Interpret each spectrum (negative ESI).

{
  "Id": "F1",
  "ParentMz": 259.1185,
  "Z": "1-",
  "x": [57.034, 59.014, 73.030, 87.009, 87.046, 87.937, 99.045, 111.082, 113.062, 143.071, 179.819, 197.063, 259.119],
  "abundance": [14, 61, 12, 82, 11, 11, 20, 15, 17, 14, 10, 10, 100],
  "ann": ["C3H5O-", "C2H3O2-", "C3H5O2-", "C3H3O3-", "C4H7O2-", "", "C5H7O2-", "C7H11O-", "", "C7H11O3-", "", "", "C12H19O6- precursor"]
}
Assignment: Composition C12H19O6-; not identified further. tR 535 s. Energy setting: 30.

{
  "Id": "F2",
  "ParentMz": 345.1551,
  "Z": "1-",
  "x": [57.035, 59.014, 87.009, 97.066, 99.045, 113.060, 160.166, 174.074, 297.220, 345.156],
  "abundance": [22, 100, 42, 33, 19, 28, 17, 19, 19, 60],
  "ann": ["C3H5O-", "C2H3O2-", "C3H3O3-", "C6H9O-", "C5H7O2-", "C6H9O2-", "", "", "", "C16H25O8- precursor"]
}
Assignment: Composition C16H25O8-; not identified further. tR 535 s. Energy setting: 30.

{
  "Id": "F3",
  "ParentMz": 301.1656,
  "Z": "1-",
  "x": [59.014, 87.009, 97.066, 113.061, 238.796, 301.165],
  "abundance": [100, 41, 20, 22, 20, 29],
  "ann": ["C2H3O2-", "C3H3O3-", "C6H9O-", "C6H9O2-", "", "C15H25O6- precursor"]
}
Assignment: Composition C15H25O6-; not identified further. tR 535 s. Energy setting: 30.

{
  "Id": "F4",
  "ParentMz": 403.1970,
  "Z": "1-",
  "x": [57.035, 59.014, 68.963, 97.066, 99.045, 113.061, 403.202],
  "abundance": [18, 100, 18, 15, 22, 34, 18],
  "ann": ["C3H5O-", "C2H3O2-", "", "C6H9O-", "C5H7O2-", "C6H9O2-", "C19H31O9- precursor"]
}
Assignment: Composition C19H31O9-; not identified further. tR 535 s. Energy setting: 30.

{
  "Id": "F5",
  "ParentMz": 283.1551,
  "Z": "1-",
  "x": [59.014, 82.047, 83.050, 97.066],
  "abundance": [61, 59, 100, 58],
  "ann": ["C2H3O2-", "", "C5H7O-", "C6H9O-"]
}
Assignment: Composition C15H23O5-; not identified further. tR 535 s. Energy setting: 30.

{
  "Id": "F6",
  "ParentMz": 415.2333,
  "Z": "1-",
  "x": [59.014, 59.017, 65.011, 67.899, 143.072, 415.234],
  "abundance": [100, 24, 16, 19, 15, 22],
  "ann": ["C2H3O2-", "", "", "", "C7H11O3-", "C21H35O8- precursor"]
}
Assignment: Composition C21H35O8-; not identified further. tR 535 s. Energy setting: 30.

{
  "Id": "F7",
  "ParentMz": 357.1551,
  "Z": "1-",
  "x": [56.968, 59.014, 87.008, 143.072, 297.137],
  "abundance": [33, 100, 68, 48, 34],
  "ann": ["", "C2H3O2-", "C3H3O3-", "C7H11O3-", ""]
}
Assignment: Composition C17H25O8-; not identified further. tR 536 s. Energy setting: 30.

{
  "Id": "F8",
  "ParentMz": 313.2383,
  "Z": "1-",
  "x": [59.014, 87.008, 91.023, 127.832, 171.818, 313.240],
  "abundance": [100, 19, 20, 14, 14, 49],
  "ann": ["C2H3O2-", "C3H3O3-", "", "", "", "C18H33O4- precursor"]
}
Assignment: Composition C18H33O4-; not identified further. tR 536 s. Energy setting: 30.

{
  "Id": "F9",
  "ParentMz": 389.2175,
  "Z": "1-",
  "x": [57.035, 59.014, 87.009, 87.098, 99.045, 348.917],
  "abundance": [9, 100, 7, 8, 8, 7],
  "ann": ["C3H5O-", "C2H3O2-", "C3H3O3-", "", "C5H7O2-", ""]
}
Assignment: Composition C19H33O8-; not identified further. tR 536 s. Energy setting: 30.

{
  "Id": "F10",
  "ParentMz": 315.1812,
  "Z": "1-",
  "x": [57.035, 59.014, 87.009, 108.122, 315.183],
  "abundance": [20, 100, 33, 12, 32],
  "ann": ["C3H5O-", "C2H3O2-", "C3H3O3-", "", "C16H27O6- precursor"]
}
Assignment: Composition C16H27O6-; not identified further. tR 536 s. Energy setting: 30.

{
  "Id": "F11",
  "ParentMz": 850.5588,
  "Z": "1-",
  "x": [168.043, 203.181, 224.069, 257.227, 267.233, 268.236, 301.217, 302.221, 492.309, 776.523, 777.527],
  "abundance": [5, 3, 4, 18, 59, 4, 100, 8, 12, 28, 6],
  "ann": ["C4H11NO4P-", "", "C7H15NO5P-", "C19H29-", "C17H31O2-", "", "C20H29O2-", "", "C24H47NO7P-", "C44H75NO8P- (loss of C3H6O2)", ""]
}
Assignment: Head-group and chain ions give phosphatidylcholine: PC 17:1_20:5, C45H78NO8P, [M+CH3COO]-. Chain lengths come from the fragments; sn-positions and double-bond positions are open. tR 536 s. Energy setting: 30.

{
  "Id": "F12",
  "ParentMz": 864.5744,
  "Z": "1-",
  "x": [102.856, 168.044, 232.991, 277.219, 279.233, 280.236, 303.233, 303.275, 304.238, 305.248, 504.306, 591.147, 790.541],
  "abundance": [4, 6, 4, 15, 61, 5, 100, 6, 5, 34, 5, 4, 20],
  "ann": ["", "C4H11NO4P-", "", "", "C18H31O2-", "", "C20H31O2-", "", "", "C20H33O2-", "", "", "C45H77NO8P- (loss of C3H6O2)"]
}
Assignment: Lipid: PC 18:2_20:4 (C46H80NO8P, [M+CH3COO]-). tR 536 s. Energy setting: 30.

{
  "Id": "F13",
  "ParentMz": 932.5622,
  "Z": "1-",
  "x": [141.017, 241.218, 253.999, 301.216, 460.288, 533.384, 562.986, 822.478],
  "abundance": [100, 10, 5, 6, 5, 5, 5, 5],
  "ann": ["C4H6NaO4-", "C15H29O2-", "C11H6NNaO3P-", "", "", "", "", ""]
}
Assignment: Composition C49H84NNaO12P-; not identified further. This ion alone may not settle the call. tR 537 s. Energy setting: 30.

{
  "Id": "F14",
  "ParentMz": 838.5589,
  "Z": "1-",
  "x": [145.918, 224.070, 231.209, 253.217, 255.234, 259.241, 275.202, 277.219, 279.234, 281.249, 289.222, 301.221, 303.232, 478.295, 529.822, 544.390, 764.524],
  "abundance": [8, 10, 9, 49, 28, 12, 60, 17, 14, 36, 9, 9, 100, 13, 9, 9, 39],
  "ann": ["", "C7H15NO5P-", "", "C16H29O2-", "C16H31O2-", "", "C18H27O2-", "", "", "C18H33O2-", "", "", "C20H31O2-", "C23H45NO7P-", "", "", "C43H75NO8P- (loss of C3H6O2)"]
}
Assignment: Lipid: PC 36:5 (C44H78NO8P, [M+CH3COO]-). Sum composition; the individual chains are not resolved. tR 537 s. Energy setting: 30.

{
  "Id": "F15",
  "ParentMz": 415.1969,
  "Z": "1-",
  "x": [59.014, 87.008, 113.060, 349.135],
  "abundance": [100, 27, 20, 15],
  "ann": ["C2H3O2-", "C3H3O3-", "C6H9O2-", ""]
}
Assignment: Composition C20H31O9-; not identified further. tR 537 s. Energy setting: 30.

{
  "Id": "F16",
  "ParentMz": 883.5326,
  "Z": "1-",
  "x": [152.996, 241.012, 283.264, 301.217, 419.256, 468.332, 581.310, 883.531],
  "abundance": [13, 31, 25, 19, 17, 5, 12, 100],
  "ann": ["C3H6O5P-", "C6H10O8P-", "C18H35O2-", "C20H29O2-", "C21H40O6P-", "", "C27H50O11P-", "C47H80O13P- precursor"]
}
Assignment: Head-group and chain ions give phosphatidylinositol: PI 18:0_20:5, C47H81O13P, [M-H]-. Chain lengths come from the fragments; sn-positions and double-bond positions are open. tR 538 s. Energy setting: 30.

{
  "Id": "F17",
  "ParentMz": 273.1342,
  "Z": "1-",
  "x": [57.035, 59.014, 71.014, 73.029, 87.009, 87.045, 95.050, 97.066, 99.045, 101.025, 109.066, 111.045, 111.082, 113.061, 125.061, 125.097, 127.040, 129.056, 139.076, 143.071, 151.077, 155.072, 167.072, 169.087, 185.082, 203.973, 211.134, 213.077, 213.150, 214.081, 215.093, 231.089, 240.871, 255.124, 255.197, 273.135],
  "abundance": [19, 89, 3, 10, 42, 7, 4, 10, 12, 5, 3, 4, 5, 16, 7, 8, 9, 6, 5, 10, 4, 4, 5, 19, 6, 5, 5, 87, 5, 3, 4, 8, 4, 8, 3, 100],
  "ann": ["C3H5O-", "C2H3O2-", "", "C3H5O2-", "C3H3O3-", "C4H7O2-", "C6H7O-", "C6H9O-", "C5H7O2-", "C4H5O3-", "", "C6H7O2-", "C7H11O-", "C6H9O2-", "C7H9O2-", "C8H13O-", "C6H7O3-", "C6H9O3-", "C8H11O2-", "C7H11O3-", "C9H11O2-", "C8H11O3-", "C9H11O3-", "C9H13O3-", "C9H13O4- (loss of C4H8O2)", "", "C12H19O3- (loss of CH2O3)", "C10H13O5- (loss of C3H8O)", "", "", "C10H15O5- (loss of C3H6O)", "", "", "C13H19O5- (loss of H2O)", "", "C13H21O6- precursor"]
}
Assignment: Composition C13H21O6-; not identified further. tR 538 s. Energy setting: 30.

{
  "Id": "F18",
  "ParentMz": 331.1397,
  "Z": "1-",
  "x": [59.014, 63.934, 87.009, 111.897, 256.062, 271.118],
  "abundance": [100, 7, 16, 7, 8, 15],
  "ann": ["C2H3O2-", "", "C3H3O3-", "", "", "C13H19O6- (loss of C2H4O2)"]
}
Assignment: Composition C15H23O8-; not identified further. tR 538 s. Energy setting: 30.

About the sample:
Source: Caenorhabditis elegans
Mass spectrometer: Thermo Orbitrap ID-X Tribrid
Material: whole worms (day 1 adults)
Method: negative mode lipidomics, C18
Time: day 1 adult
Medium: NGM plates with OP50, 51 mM NaCl
Genotype: osm-8(dr170) mutant
Run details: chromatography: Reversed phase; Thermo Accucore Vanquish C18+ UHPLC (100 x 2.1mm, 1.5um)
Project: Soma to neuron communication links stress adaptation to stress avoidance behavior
